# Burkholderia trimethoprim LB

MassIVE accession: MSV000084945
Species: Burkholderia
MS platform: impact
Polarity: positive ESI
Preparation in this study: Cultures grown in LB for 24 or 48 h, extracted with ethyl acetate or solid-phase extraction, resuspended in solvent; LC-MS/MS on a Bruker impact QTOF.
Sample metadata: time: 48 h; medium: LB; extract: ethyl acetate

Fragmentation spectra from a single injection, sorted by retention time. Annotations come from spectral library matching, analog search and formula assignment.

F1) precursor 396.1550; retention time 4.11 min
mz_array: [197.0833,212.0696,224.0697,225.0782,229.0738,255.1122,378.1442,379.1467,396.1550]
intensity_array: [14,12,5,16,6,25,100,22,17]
annotation: ["C13H11NO+•","C13H10NO2+ (loss of C8H12N2O3)","C14H10NO2+ (loss of C7H12N2O3)","C14H11NO2+•",null,"C15H15N2O2+ (loss of C6H7NO3)","C21H20N3O4+ (loss of H2O)",null,"C21H22N3O5+ precursor"]
Assignment: Tentative composition C21H22N3O5+.
Structure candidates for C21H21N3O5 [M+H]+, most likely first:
COc1ccc(C=Nc2c(C)n(C)n(-c3ccccc3)c2=O)c(C(=O)O)c1OC (0.11)
not listed (0.89)

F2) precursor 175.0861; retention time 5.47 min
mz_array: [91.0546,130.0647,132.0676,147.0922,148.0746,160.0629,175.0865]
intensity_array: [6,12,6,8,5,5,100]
annotation: ["C7H7+ (loss of C3H4N2O)","C9H8N+ (loss of CH3NO)","C8H8N2+•","C9H11N2+ (loss of CO)","C9H10NO+ (loss of HCN)","C9H8N2O+•","C10H11N2O+ precursor"]
Assignment: C10H11N2O+; most likely C10H10N2O as [M+H]+. No structure assigned.

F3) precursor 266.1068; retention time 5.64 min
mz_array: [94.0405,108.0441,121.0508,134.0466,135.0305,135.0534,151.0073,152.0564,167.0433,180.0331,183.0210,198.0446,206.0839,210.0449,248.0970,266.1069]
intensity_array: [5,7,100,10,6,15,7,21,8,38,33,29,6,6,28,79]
annotation: ["C4H4N3+ (loss of C7H12N2OS)","C6H6NO+ (loss of C5H10N4S)","C5H5N4+ (loss of C6H11NOS)","C5H4N5+ (loss of C6H12OS)","C5H3N4O+ (loss of C6H13NS)","C5H5N5+•","C5H3N4S+ (loss of C6H13NO)","C5H6N5O+ (loss of C6H10S)",null,"C6H6N5S+ (loss of C5H10O)","C5H5N5OS+•","C6H8N5OS+ (loss of C5H8)",null,"C7H8N5OS+ (loss of C4H8)","C11H14N5S+ (loss of H2O)","C11H16N5OS+ precursor"]
Assignment: C11H16N5OS+; most likely C11H15N5OS as [M+H]+. No structure assigned. Class: Imidazopyrimidines.
Structure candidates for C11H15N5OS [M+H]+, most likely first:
CC(C)=CCNc1nc(S(C)=O)nc2nc[nH]c12 (in silico) (0.21)
not listed (0.79)

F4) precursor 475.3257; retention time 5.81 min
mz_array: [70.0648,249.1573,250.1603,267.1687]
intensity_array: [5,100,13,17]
annotation: ["C4H8N+","C12H22N2NaO2+",null,"C12H24N2NaO3+"]
Assignment: Ion formula C24H44N4NaO4+; adduct and structure open. Another ion of the same compound would help confirm this.

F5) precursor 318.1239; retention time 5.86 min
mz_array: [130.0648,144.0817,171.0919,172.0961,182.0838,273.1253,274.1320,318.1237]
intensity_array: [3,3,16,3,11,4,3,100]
annotation: ["C9H8N+ (loss of C10H8N2O2)",null,"C11H11N2+ (loss of C8H5NO2)",null,"C12H10N2+•","C18H15N3+•",null,"C19H16N3O2+ precursor"]
Assignment: Ion formula C19H16N3O2+; adduct and structure open.

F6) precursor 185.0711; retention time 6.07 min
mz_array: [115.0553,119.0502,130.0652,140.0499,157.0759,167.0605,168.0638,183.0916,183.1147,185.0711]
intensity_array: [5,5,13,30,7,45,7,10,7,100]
annotation: [null,null,"C9H8N+ (loss of C2HNO)","C10H6N+ (loss of CH3NO)","C10H9N2+ (loss of CO)","C11H7N2+ (loss of H2O)",null,null,null,"C11H9N2O+ precursor"]
Assignment: C11H9N2O+; most likely C11H8N2O as [M+H]+. No structure assigned.

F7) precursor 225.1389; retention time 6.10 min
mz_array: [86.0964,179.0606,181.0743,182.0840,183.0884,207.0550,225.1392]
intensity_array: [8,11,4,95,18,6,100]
annotation: ["C5H12N+ (loss of C10H5N)",null,null,"C12H10N2+•",null,null,"C15H17N2+ precursor"]
Assignment: C15H17N2+; most likely C15H16N2 as [M+H]+. No structure assigned.
Structure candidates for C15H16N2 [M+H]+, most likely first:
1-(2-methylpropyl)-9H-pyrido[3,4-b]indole, CC(C)Cc1nccc2c1[nH]c1ccccc12 (0.30)
1-butyl-9H-pyrido[3,4-b]indole, CCCCc1nccc2c1[nH]c1ccccc12 (0.16)
Marinoquinoline B, CC(C)Cc1nc2ccccc2c2cc[nH]c12 (0.04)
not listed (0.50)

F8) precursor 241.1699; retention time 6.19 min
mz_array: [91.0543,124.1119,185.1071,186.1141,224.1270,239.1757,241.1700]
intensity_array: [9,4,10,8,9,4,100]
annotation: ["C7H7+ (loss of C9H14N2)","C8H14N+ (loss of C8H7N)","C12H13N2+ (loss of C4H8)","C12H14N2+•",null,null,"C16H21N2+ precursor"]
Assignment: Ion formula C16H21N2+; adduct and structure open.

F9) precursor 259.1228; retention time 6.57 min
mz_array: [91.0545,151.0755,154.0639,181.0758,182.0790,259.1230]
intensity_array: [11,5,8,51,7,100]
annotation: ["C7H7+ (loss of C11H8N2)",null,null,"C12H9N2+ (loss of C6H6)",null,"C18H15N2+ precursor"]
Assignment: C18H15N2+; most likely C18H14N2 as [M+H]+. No structure assigned.
Structure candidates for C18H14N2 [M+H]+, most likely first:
1-benzyl-9H-pyrido[3,4-b]indole, c1ccc(Cc2nccc3c2[nH]c2ccccc23)cc1 (0.16)
Marinoquinoline C, c1ccc(Cc2nc3ccccc3c3cc[nH]c23)cc1 (0.07)
not listed (0.77)

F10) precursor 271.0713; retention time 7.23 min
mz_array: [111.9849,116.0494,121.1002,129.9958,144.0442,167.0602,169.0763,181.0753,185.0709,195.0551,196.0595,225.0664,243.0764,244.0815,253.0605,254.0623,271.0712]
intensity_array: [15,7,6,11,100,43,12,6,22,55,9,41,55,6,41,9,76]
annotation: [null,"C8H6N+ (loss of C6H5NO4)",null,null,"C9H6NO+ (loss of C5H5NO3)","C11H7N2+ (loss of C3H4O4)","C11H9N2+ (loss of C3H2O4)","C12H9N2+ (loss of C2H2O4)","C11H9N2O+ (loss of C3H2O3)","C12H7N2O+ (loss of C2H4O3)",null,"C13H9N2O2+ (loss of CH2O2)","C13H11N2O3+ (loss of CO)",null,"C14H9N2O3+ (loss of H2O)",null,"C14H11N2O4+ precursor"]
Assignment: C14H11N2O4+; most likely C14H10N2O4 as [M+H]+. No structure assigned.
Structure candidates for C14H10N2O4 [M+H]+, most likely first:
O=C(O)c1cc2c([nH]c3ccccc32)c(C(=O)CO)n1 (in silico) (0.15)
not listed (0.85)

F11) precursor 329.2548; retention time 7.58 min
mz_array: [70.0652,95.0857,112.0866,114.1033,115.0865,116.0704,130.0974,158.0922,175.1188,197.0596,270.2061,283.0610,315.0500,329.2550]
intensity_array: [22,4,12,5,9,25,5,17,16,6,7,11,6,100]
annotation: ["C4H8N+","C7H11+","C5H10N3+","C5H12N3+","C5H11N2O+","C5H10NO2+","C5H12N3O+ (loss of C11H21NO2)","C6H12N3O2+ (loss of C10H21NO)","C6H15N4O2+ (loss of C10H18O)",null,"C15H28NO3+ (loss of CH5N3)",null,null,"C16H33N4O3+ precursor"]
Assignment: C16H33N4O3+; most likely C16H32N4O3 as [M+H]+. No structure assigned. Class: Carboxylic acids and derivatives.

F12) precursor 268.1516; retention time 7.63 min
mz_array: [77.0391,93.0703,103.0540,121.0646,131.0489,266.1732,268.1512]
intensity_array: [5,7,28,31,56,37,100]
annotation: ["C6H5+ (loss of C6H18NNaO4)","C7H9+ (loss of C5H14NNaO4)","C8H7+ (loss of C4H16NNaO4)","C8H9O+ (loss of C4H14NNaO3)","C9H7O+ (loss of C3H16NNaO3)",null,"C12H23NNaO4+ precursor"]
Assignment: C12H23NNaO4+; most likely C12H23NO4 as [M+Na]+. No structure assigned. Another ion of the same compound would help confirm this.

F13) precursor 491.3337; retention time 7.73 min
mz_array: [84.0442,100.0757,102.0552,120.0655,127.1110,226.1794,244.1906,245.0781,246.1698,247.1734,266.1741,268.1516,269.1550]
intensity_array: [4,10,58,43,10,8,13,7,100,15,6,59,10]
annotation: ["C4H6NO+","C5H10NO+","C4H8NO2+","C4H10NO3+","C8H15O+","C13H24NO2+","C13H26NO3+",null,"C12H24NO4+",null,"C15H24NO3+",null,null]
Assignment: Ion formula C24H47N2O8+; adduct and structure open.

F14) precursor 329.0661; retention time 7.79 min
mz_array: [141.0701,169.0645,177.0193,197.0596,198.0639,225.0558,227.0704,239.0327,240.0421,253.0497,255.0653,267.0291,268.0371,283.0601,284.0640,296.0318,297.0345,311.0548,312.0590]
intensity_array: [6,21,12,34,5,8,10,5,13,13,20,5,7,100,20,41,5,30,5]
annotation: ["C11H9+ (loss of C6H4O7)","C12H9O+ (loss of C5H4O6)",null,"C13H9O2+ (loss of C4H4O5)",null,null,"C14H11O3+ (loss of C3H2O4)",null,"C14H8O4+•","C15H9O4+ (loss of C2H4O3)","C15H11O4+ (loss of C2H2O3)",null,null,"C16H11O5+ (loss of CH2O2)",null,null,null,"C17H11O6+ (loss of H2O)",null]
Assignment: C17H13O7+; most likely C17H12O7 as [M+H]+. No structure assigned.

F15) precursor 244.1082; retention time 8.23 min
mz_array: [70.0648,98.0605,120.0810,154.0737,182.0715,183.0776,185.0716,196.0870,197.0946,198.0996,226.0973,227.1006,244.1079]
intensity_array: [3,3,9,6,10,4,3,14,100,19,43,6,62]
annotation: [null,null,"C8H10N+ (loss of C5H4N2O2)",null,"C11H8N3+ (loss of C2H6O2)",null,null,"C12H10N3+ (loss of CH4O2)","C12H11N3+•",null,"C13H12N3O+ (loss of H2O)",null,"C13H14N3O2+ precursor"]
Assignment: C13H14N3O2+; most likely C13H13N3O2 as [M+H]+. No structure assigned.

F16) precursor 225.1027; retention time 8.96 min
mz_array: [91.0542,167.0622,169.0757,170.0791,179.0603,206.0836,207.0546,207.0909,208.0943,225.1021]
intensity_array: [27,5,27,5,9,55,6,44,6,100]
annotation: ["C7H7+ (loss of C7H6N2O)",null,"C11H9N2+ (loss of C3H4O)",null,"C12H7N2+ (loss of C2H6O)","C14H10N2+•",null,"C14H11N2+ (loss of H2O)",null,"C14H13N2O+ precursor"]
Assignment: Ion formula C14H13N2O+; adduct and structure open.

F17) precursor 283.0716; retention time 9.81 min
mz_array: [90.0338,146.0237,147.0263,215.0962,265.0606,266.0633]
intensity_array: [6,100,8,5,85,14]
annotation: ["C6H4N+ (loss of C9H7NO4)",null,null,null,"C15H9N2O3+ (loss of H2O)",null]
Assignment: C15H11N2O4+; most likely C15H10N2O4 as [M+H]+. No structure assigned. Class: Diazanaphthalenes.
Structure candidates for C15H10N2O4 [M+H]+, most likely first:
2-(2,4-dioxo-1H-quinazolin-3-yl)benzoic acid, O=C(O)c1ccccc1-n1c(=O)[nH]c2ccccc2c1=O (0.48)
not listed (0.52)

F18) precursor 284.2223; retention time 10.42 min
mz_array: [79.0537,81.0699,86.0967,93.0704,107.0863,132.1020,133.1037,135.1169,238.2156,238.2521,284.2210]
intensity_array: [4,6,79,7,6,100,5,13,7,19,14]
annotation: ["C6H7+","C6H9+","C5H12N+ (loss of C11H18O3)","C7H9+ (loss of C9H21NO3)","C8H11+ (loss of C8H19NO3)","C6H14NO2+ (loss of C10H16O)",null,"C10H15+ (loss of C6H15NO3)","C15H28NO+ (loss of CH2O2)",null,"C16H30NO3+ precursor"]
Assignment: C16H30NO3+; most likely C16H29NO3 as [M+H]+. No structure assigned. Class: Carboxylic acids and derivatives.

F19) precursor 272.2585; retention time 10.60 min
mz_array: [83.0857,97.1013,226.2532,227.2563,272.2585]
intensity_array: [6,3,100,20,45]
annotation: ["C6H11+ (loss of C10H23NO2)",null,"C15H32N+ (loss of CH2O2)",null,"C16H34NO2+ precursor"]
Assignment: Ion formula C16H34NO2+; adduct and structure open. Class: Carboxylic acids and derivatives.

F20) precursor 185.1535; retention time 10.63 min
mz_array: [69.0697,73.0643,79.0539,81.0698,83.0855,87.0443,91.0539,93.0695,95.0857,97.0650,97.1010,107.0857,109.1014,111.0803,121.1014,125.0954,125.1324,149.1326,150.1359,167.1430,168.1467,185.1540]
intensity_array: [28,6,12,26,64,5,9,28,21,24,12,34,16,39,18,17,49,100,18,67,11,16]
annotation: [null,null,null,"C6H9+ (loss of C5H12O2)","C6H11+ (loss of C5H10O2)",null,null,"C7H9+ (loss of C4H12O2)","C7H11+ (loss of C4H10O2)","C6H9O+ (loss of C5H12O)",null,"C8H11+ (loss of C3H10O2)","C8H13+ (loss of C3H8O2)","C7H11O+ (loss of C4H10O)","C9H13+ (loss of C2H8O2)","C8H13O+ (loss of C3H8O)",null,"C11H17+ (loss of 2 H2O)",null,"C11H19O+ (loss of H2O)",null,"C11H21O2+ precursor"]
Assignment: C11H20O2, seen as [M+H]+. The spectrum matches delta-Undecalactone, CCCCCCC1CCCC(=O)O1 (MSI level 2). The isomer gamma-Undecalactone (CCCCCCCC1CCC(=O)O1) fits about as well. Class: Organoheterocyclic compounds > Lactones.

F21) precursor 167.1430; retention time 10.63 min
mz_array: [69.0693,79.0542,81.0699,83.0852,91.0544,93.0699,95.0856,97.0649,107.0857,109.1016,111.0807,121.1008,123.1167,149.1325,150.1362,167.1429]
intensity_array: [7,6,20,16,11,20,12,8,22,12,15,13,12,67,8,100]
annotation: ["C5H9+ (loss of C6H10O)","C6H7+ (loss of C5H12O)","C6H9+ (loss of C5H10O)","C6H11+ (loss of C5H8O)","C7H7+ (loss of C4H12O)","C7H9+ (loss of C4H10O)","C7H11+ (loss of C4H8O)","C6H9O+ (loss of C5H10)","C8H11+ (loss of C3H8O)","C8H13+ (loss of C3H6O)","C7H11O+ (loss of C4H8)","C9H13+ (loss of C2H6O)","C9H15+ (loss of C2H4O)","C11H17+ (loss of H2O)",null,"C11H19O+ precursor"]
Assignment: Ion formula C11H19O+; adduct and structure open. Possibly an in-source product of F20.

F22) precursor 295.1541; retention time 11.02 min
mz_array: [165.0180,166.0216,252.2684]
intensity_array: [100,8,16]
annotation: ["C8H5O4+ (loss of C8H18O)",null,null]
Assignment: C16H23O5+; most likely C16H22O5 as [M+H]+. No structure assigned. Class: Benzene and substituted derivatives.
Structure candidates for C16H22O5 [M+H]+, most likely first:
dibutyl 4-hydroxybenzene-1,2-dicarboxylate, CCCCOC(=O)c1ccc(O)cc1C(=O)OCCCC (0.06)
dibutyl 3-hydroxybenzene-1,2-dicarboxylate, CCCCOC(=O)c1cccc(O)c1C(=O)OCCCC (in silico) (0.05)
not listed (0.89)

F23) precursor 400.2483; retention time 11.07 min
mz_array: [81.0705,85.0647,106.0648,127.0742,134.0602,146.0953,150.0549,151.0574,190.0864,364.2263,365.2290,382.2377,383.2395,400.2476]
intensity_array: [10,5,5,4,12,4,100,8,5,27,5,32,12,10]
annotation: ["C6H9+","C5H9O+","C7H8N+",null,"C8H8NO+",null,"C8H8NO2+",null,"C11H12NO2+","C24H30NO2+ (loss of 2 H2O)",null,"C24H32NO3+ (loss of H2O)",null,"C24H34NO4+ precursor"]
Assignment: C24H34NO4+; most likely C24H33NO4 as [M+H]+. No structure assigned.
Structure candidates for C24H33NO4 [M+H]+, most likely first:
CC(=CCCC(C)=CCc1cc(C(=O)O)ccc1N)CCC=C(C)CCC(=O)O (in silico) (0.17)
not listed (0.83)

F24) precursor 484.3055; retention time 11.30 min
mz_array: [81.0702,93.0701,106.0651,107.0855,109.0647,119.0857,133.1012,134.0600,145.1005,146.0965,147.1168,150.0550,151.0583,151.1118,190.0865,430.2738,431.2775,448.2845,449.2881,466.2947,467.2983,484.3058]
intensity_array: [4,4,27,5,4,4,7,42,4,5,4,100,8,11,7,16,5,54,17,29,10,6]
annotation: ["C6H9+","C7H9+","C7H8N+","C8H11+","C7H9O+","C9H11+","C10H13+","C8H8NO+",null,"C10H12N+",null,"C8H8NO2+",null,"C10H15O+","C11H12NO2+","C29H36NO2+ (loss of 3 H2O)",null,"C29H38NO3+ (loss of 2 H2O)",null,"C29H40NO4+ (loss of H2O)",null,"C29H42NO5+ precursor"]
Assignment: Ion formula C29H42NO5+; adduct and structure open.

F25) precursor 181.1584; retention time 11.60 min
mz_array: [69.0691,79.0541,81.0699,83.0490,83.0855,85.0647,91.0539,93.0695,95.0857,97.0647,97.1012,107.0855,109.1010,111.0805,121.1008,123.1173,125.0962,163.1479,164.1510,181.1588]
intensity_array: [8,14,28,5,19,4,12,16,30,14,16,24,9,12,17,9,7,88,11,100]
annotation: ["C5H9+ (loss of C7H12O)","C6H7+ (loss of C6H14O)","C6H9+ (loss of C6H12O)","C5H7O+ (loss of C7H14)","C6H11+ (loss of C6H10O)","C5H9O+ (loss of C7H12)","C7H7+ (loss of C5H14O)","C7H9+ (loss of C5H12O)","C7H11+ (loss of C5H10O)","C6H9O+ (loss of C6H12)","C7H13+ (loss of C5H8O)","C8H11+ (loss of C4H10O)","C8H13+ (loss of C4H8O)","C7H11O+ (loss of C5H10)","C9H13+ (loss of C3H8O)","C9H15+ (loss of C3H6O)","C8H13O+ (loss of C4H8)","C12H19+ (loss of H2O)",null,"C12H21O+ precursor"]
Assignment: Ion formula C12H21O+; adduct and structure open.
